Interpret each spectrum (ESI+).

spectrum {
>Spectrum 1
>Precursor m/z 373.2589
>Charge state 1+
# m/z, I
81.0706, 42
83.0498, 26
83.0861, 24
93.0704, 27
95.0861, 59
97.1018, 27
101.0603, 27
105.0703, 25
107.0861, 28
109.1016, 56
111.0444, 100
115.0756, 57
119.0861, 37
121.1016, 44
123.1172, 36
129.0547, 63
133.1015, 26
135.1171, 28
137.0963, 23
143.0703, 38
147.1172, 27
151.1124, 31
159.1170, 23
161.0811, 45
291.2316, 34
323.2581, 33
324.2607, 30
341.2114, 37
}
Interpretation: Likely formula C20H36O6 ([M+H]+, ion C20H37O6+). Likely class: Fatty Acyls. Observed at 10.8 min.
Peak assignments: 81.0706 = C6H9+; 83.0498 = C5H7O+; 83.0861 = C6H11+; 93.0704 = C7H9+; 95.0861 = C7H11+; 97.1018 = C7H13+; 101.0603 = C5H9O2+; 105.0703 = C8H9+; 107.0861 = C8H11+; 109.1016 = C8H13+; 111.0444 = C6H7O2+; 115.0756 = C6H11O2+; 119.0861 = C9H11+; 121.1016 = C9H13+; 123.1172 = C9H15+; 129.0547 = C6H9O3+; 133.1015 = C10H13+; 135.1171 = C10H15+; 137.0963 = C9H13O+; 143.0703 = C7H11O3+; 147.1172 = C11H15+; 151.1124 = C10H15O+; 159.1170 = C12H15+; 161.0811 = C7H13O4+

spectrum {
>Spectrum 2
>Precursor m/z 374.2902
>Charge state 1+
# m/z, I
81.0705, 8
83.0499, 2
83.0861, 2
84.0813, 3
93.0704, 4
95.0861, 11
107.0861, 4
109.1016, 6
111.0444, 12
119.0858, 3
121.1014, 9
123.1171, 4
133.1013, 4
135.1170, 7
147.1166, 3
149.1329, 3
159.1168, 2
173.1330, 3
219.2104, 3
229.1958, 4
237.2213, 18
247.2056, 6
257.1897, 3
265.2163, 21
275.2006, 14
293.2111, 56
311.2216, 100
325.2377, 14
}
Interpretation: Composition C20H40NO5+; not identified further. Observed at 10.8 min.
Peak assignments: 81.0705 = C6H9+; 93.0704 = C7H9+; 95.0861 = C7H11+; 107.0861 = C8H11+; 109.1016 = C8H13+; 111.0444 = C6H7O2+; 121.1014 = C9H13+; 123.1171 = C9H15+; 133.1013 = C10H13+; 135.1170 = C10H15+; 237.2213 = C16H29O+ (loss of C4H11NO4); 247.2056 = C17H27O+ (loss of C3H13NO4); 265.2163 = C17H29O2+ (loss of C3H11NO3); 275.2006 = C18H27O2+ (loss of C2H13NO3); 293.2111 = C18H29O3+ (loss of C2H11NO2); 311.2216 = C18H31O4+ (loss of C2H9NO); 325.2377 = C19H33O4+ (loss of CH7NO)

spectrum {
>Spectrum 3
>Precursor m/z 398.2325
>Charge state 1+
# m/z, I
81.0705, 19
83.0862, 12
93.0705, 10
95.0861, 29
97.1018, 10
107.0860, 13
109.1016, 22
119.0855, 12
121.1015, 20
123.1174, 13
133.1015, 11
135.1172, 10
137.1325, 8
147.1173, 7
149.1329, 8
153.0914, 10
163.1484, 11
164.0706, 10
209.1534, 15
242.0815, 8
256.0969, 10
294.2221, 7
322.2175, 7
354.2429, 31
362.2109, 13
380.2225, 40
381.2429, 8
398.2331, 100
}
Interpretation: Composition C24H32NO4+; not identified further. Observed at 10.8 min.
Peak assignments: 81.0705 = C6H9+; 83.0862 = C6H11+; 93.0705 = C7H9+; 95.0861 = C7H11+; 97.1018 = C7H13+; 107.0860 = C8H11+; 109.1016 = C8H13+; 119.0855 = C9H11+; 121.1015 = C9H13+; 123.1174 = C9H15+; 133.1015 = C10H13+; 135.1172 = C10H15+; 137.1325 = C10H17+; 147.1173 = C11H15+; 149.1329 = C11H17+; 153.0914 = C9H13O2+; 163.1484 = C12H19+; 164.0706 = C9H10NO2+; 209.1534 = C13H21O2+ (loss of C11H11NO2); 242.0815 = C14H12NO3+ (loss of C10H20O); 256.0969 = C15H14NO3+ (loss of C9H18O); 294.2221 = C21H28N+ (loss of C3H4O4); 322.2175 = C22H28NO+ (loss of C2H4O3); 354.2429 = C23H32NO2+ (loss of CO2); 380.2225 = C24H30NO3+ (loss of H2O); 398.2331 = precursor

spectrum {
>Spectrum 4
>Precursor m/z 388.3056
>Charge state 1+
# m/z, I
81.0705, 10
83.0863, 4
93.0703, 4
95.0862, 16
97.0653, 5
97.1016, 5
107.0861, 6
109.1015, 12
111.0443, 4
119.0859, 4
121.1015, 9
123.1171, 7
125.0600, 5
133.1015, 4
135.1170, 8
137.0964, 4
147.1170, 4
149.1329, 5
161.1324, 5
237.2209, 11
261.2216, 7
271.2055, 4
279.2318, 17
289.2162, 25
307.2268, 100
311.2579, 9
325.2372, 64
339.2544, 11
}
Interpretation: Likely formula C21H38O5 ([M+NH4]+, ion C21H42NO5+). Observed at 10.9 min.
Peak assignments: 81.0705 = C6H9+; 83.0863 = C6H11+; 93.0703 = C7H9+; 95.0862 = C7H11+; 97.0653 = C6H9O+; 97.1016 = C7H13+; 107.0861 = C8H11+; 109.1015 = C8H13+; 111.0443 = C6H7O2+; 119.0859 = C9H11+; 121.1015 = C9H13+; 123.1171 = C9H15+; 125.0600 = C7H9O2+; 133.1015 = C10H13+; 135.1170 = C10H15+; 137.0964 = C9H13O+; 147.1170 = C11H15+; 149.1329 = C11H17+; 161.1324 = C12H17+; 261.2216 = C18H29O+ (loss of C3H13NO4); 271.2055 = C19H27O+ (loss of C2H15NO4); 279.2318 = C18H31O2+ (loss of C3H11NO3); 289.2162 = C19H29O2+ (loss of C2H13NO3); 307.2268 = C19H31O3+ (loss of C2H11NO2); 311.2579 = C19H35O3+ (loss of C2H7NO2); 325.2372 = C19H33O4+ (loss of C2H9NO); 339.2544 = C20H35O4+ (loss of CH7NO)

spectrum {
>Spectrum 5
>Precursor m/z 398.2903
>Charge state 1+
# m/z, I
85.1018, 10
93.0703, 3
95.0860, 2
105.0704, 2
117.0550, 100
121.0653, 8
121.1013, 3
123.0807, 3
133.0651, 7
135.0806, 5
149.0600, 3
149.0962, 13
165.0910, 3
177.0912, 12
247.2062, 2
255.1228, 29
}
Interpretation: Composition C22H40NO5+; not identified further. Likely class: Phenol ethers. Observed at 11.0 min.
Peak assignments: 85.1018 = C6H13+; 117.0550 = C5H9O3+; 121.0653 = C8H9O+; 133.0651 = C9H9O+; 135.0806 = C9H11O+; 149.0962 = C10H13O+; 177.0912 = C11H13O2+; 255.1228 = C13H19O5+ (loss of C9H21N)

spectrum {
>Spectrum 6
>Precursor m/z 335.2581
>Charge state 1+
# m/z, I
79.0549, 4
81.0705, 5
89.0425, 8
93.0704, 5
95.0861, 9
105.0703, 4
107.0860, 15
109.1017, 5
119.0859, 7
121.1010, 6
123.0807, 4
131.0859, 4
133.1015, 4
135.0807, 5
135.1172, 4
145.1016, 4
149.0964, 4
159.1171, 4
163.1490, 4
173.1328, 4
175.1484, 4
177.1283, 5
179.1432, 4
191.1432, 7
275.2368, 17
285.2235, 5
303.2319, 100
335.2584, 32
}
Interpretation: Level 3: related to the [M+H]+ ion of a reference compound, C=C1CCC2C(C)(C)CCCC2(C)C1CCC(=CC(=O)OC)COC(C)=O, with -C2H2O (-42.0106 Da). (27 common, 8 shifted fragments) Likely C21H34O3, observed as [M+H]+. Probably an acetyl group removed; the site is not known. The link is tentative. Observed at 11.0 min.
Peak assignments: 79.0549 = C6H7+; 81.0705 = C6H9+; 93.0704 = C7H9+; 95.0861 = C7H11+; 105.0703 = C8H9+; 107.0860 = C8H11+; 109.1017 = C8H13+; 119.0859 = C9H11+; 121.1010 = C9H13+; 123.0807 = C8H11O+; 131.0859 = C10H11+; 133.1015 = C10H13+; 135.0807 = C9H11O+; 135.1172 = C10H15+; 145.1016 = C11H13+ (loss of C10H22O3); 159.1171 = C12H15+ (loss of C9H20O3); 163.1490 = C12H19+ (loss of C9H16O3); 173.1328 = C13H17+ (loss of C8H18O3); 175.1484 = C13H19+ (loss of C8H16O3); 179.1432 = C12H19O+ (loss of C9H16O2); 275.2368 = C19H31O+ (loss of C2H4O2); 303.2319 = C20H31O2+ (loss of CH4O); 335.2584 = precursor

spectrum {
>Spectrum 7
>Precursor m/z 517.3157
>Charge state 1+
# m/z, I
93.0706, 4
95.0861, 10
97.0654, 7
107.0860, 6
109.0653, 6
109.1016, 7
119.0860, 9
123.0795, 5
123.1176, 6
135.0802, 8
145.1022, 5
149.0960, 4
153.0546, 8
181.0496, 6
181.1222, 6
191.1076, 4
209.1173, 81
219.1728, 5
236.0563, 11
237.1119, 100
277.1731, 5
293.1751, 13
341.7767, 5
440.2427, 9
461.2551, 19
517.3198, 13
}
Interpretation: Composition C30H45O7+; not identified further. Observed at 11.0 min.
Peak assignments: 93.0706 = C7H9+; 95.0861 = C7H11+; 97.0654 = C6H9O+; 107.0860 = C8H11+; 109.0653 = C7H9O+; 109.1016 = C8H13+; 119.0860 = C9H11+; 123.1176 = C9H15+; 135.0802 = C9H11O+; 145.1022 = C11H13+; 149.0960 = C10H13O+; 153.0546 = C8H9O3+; 181.0496 = C9H9O4+; 181.1222 = C11H17O2+; 191.1076 = C12H15O2+; 209.1173 = C12H17O3+; 237.1119 = C13H17O4+; 293.1751 = C17H25O4+; 461.2551 = C26H37O7+ (loss of C4H8); 517.3198 = precursor

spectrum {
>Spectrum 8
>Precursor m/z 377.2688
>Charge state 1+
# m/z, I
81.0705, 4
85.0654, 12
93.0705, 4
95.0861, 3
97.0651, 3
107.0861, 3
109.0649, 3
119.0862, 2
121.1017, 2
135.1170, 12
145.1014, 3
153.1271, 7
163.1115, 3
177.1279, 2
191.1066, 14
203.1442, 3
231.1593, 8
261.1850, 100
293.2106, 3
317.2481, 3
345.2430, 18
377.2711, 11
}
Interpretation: Likely formula C23H36O4 ([M+H]+, ion C23H37O4+). Observed at 11.4 min.
Peak assignments: 85.0654 = C5H9O+; 135.1170 = C10H15+; 153.1271 = C10H17O+; 191.1066 = C12H15O2+ (loss of C11H22O2); 231.1593 = C12H23O4+ (loss of C11H14); 261.1850 = C17H25O2+ (loss of C6H12O2); 345.2430 = C22H33O3+ (loss of CH4O); 377.2711 = precursor

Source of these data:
Source given for the study: environmental samples
Instrument: Q Exactive
Extract: solid-phase extraction, PPL cartridge
Setting: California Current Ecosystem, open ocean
Material: seawater dissolved organic matter
Study: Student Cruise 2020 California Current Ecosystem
